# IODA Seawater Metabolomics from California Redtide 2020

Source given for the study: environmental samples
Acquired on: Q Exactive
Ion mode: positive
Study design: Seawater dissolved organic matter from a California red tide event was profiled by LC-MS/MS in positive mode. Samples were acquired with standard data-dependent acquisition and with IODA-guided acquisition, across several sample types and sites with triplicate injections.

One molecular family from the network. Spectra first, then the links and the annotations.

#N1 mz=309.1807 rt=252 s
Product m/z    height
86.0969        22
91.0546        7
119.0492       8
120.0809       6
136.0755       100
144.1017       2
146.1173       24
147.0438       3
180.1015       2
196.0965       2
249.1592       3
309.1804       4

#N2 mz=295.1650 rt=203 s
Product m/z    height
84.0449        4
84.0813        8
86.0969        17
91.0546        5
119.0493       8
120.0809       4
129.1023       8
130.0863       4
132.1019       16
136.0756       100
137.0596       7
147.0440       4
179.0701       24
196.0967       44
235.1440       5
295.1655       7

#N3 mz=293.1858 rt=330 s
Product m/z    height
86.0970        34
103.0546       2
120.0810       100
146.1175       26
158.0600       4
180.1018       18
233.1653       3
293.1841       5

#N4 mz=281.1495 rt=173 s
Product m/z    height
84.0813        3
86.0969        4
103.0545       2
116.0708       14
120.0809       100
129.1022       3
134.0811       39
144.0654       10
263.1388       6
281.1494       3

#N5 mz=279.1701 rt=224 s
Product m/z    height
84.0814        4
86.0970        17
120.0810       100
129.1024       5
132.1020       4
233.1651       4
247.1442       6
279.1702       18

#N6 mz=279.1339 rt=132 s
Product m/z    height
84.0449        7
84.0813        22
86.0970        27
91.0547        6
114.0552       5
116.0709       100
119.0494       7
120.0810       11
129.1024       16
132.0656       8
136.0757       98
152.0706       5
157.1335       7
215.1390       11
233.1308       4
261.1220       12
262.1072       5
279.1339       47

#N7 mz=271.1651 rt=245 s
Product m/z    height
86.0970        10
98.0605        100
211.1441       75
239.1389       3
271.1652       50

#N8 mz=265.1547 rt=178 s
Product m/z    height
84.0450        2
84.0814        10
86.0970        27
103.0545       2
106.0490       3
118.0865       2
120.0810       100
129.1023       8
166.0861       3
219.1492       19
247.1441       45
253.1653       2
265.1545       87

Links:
N5 vs N8: delta m/z 14.0154, +CH2
N3 vs N5: delta m/z 14.0157, +CH2
N4 vs N5: delta m/z 1.9794, +O -CH2
N1 vs N3: delta m/z 15.9949, +O
N1 vs N2: delta m/z 14.0156, +CH2
N1 vs N6: delta m/z 30.0468, +C2H6
N1 vs N7: delta m/z 38.0156, +C3H2

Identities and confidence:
N5: [M+H]+ of H-Phe-Leu-OH (C15H22N2O3); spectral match. CC(C)CC(NC(=O)C(N)Cc1ccccc1)C(=O)O The spectrum does not separate it from Phenylalanylisoleucine (CCC(C)C(NC(=O)C(N)Cc1ccccc1)C(=O)O).
N8: Ion formula C14H21N2O3+; adduct and structure open. Estimated probability 1.00.
N3: C16H25N2O3+; most likely C16H24N2O3 as [M+H]+. No structure assigned. Class: Carboxylic acids and derivatives.
N4: Assigned ions: 263.1388 C14H19N2O3+, 144.0654 C6H10NO3+, 134.0811 C5H12NO3+, 120.0809 C8H10N+, 116.0708 C5H10NO2+, 86.0969 C5H12N+. C14H21N2O4+; most likely C14H20N2O4 as [M+H]+. No structure assigned. Estimated probability 0.99.
N1: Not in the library, but it fragments like H-Tyr-Leu-OH (CC(C)CC(NC(=O)C(N)Cc1ccc(O)cc1)C(=O)O) offset by +14.0157 = +CH2. Ion C16H25N2O4+, neutral C16H24N2O4. Suggests one more CH2 (methylated form or homolog). The link is tentative.
N2: C15H23N2O4+; most likely C15H22N2O4 as [M+H]+. No structure assigned. Class: Carboxylic acids and derivatives.
N6: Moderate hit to tyrosyl-proline, NC(Cc1ccc(O)cc1)C(=O)N1CCCC1C(=O)O; C14H18N2O4 as [M+H]+. The formula is firmer than the structure.
N7: Ion formula probably C13H23N2O4+. Estimated probability 0.82.
